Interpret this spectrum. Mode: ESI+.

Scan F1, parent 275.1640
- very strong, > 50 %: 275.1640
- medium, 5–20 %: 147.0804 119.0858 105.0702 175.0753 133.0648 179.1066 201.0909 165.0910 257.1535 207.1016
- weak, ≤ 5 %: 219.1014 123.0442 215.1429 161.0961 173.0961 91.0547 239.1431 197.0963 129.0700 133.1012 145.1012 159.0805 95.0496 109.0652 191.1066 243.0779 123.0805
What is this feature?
The ion is C17H23O3+. tR 453 s.

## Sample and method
Species named by the depositors: Lingulodinium
Instrument: Q Exactive
Study design: Environmental metabolomics of seawater dissolved organic matter and sea spray aerosol collected during a spring dinoflagellate red tide at a coastal pier. Samples were taken on successive days to follow changes over the bloom.
This injection: method: positive mode; setting: coastal pier, red tide bloom; material: seawater dissolved organic matter (PPL extracted)
Data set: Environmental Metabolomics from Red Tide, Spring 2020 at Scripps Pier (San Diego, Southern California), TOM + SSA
